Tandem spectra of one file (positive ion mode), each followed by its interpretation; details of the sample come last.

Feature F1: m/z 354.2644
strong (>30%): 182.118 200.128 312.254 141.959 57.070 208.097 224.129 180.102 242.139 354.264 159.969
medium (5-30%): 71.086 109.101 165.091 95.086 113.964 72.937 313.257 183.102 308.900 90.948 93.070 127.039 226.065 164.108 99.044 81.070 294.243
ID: Composition C20H36NO4+; not identified further. Eluted at 4.9 min.

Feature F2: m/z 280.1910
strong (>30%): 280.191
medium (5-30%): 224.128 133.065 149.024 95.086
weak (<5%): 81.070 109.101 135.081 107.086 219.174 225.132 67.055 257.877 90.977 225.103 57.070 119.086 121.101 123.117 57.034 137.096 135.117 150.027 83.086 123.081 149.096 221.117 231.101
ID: Composition C16H26NO3+; not identified further. Eluted at 5.0 min.

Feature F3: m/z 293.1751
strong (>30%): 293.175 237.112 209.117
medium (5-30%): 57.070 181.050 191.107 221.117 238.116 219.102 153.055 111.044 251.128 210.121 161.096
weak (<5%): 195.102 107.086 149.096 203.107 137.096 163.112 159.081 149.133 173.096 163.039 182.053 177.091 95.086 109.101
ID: Composition C17H25O4+; not identified further. Eluted at 5.0 min.

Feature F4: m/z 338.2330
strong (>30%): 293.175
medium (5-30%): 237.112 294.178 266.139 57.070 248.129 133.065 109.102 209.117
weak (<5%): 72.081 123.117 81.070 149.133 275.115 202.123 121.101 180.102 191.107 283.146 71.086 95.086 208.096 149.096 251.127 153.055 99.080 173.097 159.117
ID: Composition C19H32NO4+; not identified further. Eluted at 5.0 min.

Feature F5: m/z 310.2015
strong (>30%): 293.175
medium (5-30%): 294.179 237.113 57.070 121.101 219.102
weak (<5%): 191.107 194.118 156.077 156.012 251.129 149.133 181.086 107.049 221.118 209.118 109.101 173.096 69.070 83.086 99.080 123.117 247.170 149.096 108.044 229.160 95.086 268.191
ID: Composition C17H28NO4+; not identified further. Possibly formed in the source. Eluted at 5.0 min.

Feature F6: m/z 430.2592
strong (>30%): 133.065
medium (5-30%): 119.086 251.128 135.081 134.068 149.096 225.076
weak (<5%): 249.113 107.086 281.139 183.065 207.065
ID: The ion is best explained as C25H36NO5+. Eluted at 5.0 min.

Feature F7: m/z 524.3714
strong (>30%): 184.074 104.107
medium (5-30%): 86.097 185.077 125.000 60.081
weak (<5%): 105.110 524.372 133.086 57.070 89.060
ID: Lipid: LPC 18:0 (C26H54NO7P, [M+H]+). Eluted at 5.0 min.

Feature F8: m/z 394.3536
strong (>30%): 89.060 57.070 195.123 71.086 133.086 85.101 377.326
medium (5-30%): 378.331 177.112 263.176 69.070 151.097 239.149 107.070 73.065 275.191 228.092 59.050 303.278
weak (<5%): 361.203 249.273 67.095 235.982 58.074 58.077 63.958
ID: Likely formula C21H44O5 ([M+NH4]+, ion C21H48NO5+). Eluted at 5.0 min.
Chance of each structure for C21H44O5 [M+NH4]+: 2-[2-[2-(2-tridecoxyethoxy)ethoxy]ethoxy]ethanol, CCCCCCCCCCCCCOCCOCCOCCOCCO, p=30%; 2-[2-[2-[2-(11-methyldodecoxy)ethoxy]ethoxy]ethoxy]ethanol, CC(C)CCCCCCCCCCOCCOCCOCCOCCO, p=5%; other, p=65%

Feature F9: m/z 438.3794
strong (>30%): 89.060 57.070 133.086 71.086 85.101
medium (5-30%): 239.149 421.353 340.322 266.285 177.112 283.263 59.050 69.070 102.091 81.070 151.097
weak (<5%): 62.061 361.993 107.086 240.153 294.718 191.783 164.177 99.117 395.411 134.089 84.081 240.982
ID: Likely formula C23H48O6 ([M+NH4]+, ion C23H52NO6+). Eluted at 5.0 min.
Chance of each structure for C23H48O6 [M+NH4]+: 2-[2-[2-[2-(2-tridecoxyethoxy)ethoxy]ethoxy]ethoxy]ethanol, CCCCCCCCCCCCCOCCOCCOCCOCCOCCO, p=30%; other, p=70%

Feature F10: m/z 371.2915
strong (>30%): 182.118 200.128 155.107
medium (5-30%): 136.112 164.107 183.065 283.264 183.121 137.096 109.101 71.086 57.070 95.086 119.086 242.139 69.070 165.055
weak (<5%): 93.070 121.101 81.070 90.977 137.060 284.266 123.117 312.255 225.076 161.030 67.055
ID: Composition C20H39N2O4+; not identified further. Likely class: Fatty Acyls. Eluted at 5.1 min.

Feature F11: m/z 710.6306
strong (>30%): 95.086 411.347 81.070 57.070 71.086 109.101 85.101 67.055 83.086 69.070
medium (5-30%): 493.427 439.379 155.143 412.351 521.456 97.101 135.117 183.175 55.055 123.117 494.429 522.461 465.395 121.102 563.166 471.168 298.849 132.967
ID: triacylglycerol; TG 40:1; C43H80O6; [M+NH4]+. Sum composition; the individual chains are not resolved. Eluted at 5.1 min.

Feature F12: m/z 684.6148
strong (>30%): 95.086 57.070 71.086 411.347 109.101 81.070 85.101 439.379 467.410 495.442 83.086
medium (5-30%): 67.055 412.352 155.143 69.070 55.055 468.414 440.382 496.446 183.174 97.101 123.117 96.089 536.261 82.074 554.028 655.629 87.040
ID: [M+NH4]+ of TG 38:0, C41H78O6 (rule-based lipid annotation). Eluted at 5.1 min.

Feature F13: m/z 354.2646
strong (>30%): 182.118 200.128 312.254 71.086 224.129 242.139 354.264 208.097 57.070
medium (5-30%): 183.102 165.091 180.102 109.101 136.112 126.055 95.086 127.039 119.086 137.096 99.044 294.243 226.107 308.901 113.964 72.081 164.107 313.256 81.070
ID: Composition C20H36NO4+; not identified further. Eluted at 5.1 min.

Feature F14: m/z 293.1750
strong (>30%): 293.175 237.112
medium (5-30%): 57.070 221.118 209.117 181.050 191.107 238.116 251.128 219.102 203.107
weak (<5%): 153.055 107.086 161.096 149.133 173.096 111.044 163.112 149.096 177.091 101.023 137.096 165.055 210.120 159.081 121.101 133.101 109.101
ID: Composition C17H25O4+; not identified further. Eluted at 5.2 min.

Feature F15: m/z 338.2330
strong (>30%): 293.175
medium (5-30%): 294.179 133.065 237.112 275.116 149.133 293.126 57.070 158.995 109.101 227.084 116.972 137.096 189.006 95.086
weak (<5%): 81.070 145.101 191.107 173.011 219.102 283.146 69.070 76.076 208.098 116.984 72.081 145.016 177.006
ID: Composition C19H32NO4+; not identified further. Eluted at 5.2 min.

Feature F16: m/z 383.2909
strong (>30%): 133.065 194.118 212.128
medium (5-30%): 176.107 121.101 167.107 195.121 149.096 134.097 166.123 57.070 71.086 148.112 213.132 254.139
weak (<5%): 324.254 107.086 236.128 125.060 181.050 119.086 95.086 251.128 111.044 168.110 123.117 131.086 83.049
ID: Likely formula C21H35NO4 ([M+NH4]+, ion C21H39N2O4+). Eluted at 5.2 min.

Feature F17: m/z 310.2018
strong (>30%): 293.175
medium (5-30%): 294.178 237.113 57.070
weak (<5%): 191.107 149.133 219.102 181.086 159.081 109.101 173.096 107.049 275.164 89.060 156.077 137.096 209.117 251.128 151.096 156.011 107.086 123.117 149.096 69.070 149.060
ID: Composition C17H28NO4+; not identified further. Eluted at 5.2 min.

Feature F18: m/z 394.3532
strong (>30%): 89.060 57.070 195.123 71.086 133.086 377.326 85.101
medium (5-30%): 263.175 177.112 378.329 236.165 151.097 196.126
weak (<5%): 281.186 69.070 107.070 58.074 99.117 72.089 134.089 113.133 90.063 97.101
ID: Likely formula C21H44O5 ([M+NH4]+, ion C21H48NO5+). Likely class: Organooxygen compounds. Eluted at 5.2 min.
Chance of each structure for C21H44O5 [M+NH4]+: 2-[2-[2-(2-tridecoxyethoxy)ethoxy]ethoxy]ethanol, CCCCCCCCCCCCCOCCOCCOCCOCCO, p=30%; 2-[2-[2-[2-(11-methyldodecoxy)ethoxy]ethoxy]ethoxy]ethanol, CC(C)CCCCCCCCCCOCCOCCOCCOCCO, p=5%; other, p=65%

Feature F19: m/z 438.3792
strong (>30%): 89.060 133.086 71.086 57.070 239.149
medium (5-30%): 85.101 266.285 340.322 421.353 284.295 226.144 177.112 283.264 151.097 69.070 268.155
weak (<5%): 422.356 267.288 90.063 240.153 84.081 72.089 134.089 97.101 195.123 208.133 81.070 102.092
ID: Likely formula C23H48O6 ([M+NH4]+, ion C23H52NO6+). Likely class: Organooxygen compounds. Eluted at 5.2 min.
Chance of each structure for C23H48O6 [M+NH4]+: 2-[2-[2-[2-(2-tridecoxyethoxy)ethoxy]ethoxy]ethoxy]ethanol, CCCCCCCCCCCCCOCCOCCOCCOCCOCCO, p=30%; other, p=70%

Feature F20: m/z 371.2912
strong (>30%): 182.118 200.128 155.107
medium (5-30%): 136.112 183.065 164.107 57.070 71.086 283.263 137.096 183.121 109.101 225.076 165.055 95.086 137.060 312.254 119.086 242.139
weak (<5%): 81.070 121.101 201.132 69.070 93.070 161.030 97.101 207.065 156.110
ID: Composition C20H39N2O4+; not identified further. Eluted at 5.3 min.

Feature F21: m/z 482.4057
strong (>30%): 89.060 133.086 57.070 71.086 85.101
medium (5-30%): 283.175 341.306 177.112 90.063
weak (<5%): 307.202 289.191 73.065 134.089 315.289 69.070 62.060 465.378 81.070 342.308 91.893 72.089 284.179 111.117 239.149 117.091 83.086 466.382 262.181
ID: Likely formula C25H52O7 ([M+NH4]+, ion C25H56NO7+). Eluted at 5.3 min.
Chance of each structure for C25H52O7 [M+NH4]+: CCCCCCCCCCCCCOCCOCCOCCOCCOCCOCCO, p=30%; CC(C)CCCCCCCCCCOCCOCCOCCOCCOCCOCCO, p=11%; other, p=59%

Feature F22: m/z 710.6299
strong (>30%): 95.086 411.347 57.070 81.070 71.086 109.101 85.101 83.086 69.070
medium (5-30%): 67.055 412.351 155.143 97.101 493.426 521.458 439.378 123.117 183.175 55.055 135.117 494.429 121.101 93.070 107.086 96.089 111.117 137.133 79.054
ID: Lipid: TG 40:1 (C43H80O6, [M+NH4]+). Eluted at 5.3 min.

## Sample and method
Sample origin: Mus musculus
Acquired on: Q Exactive
Method: C18 positive mode DDA Q Exactive
Study: Maternal Infant Mouse Antibiotics
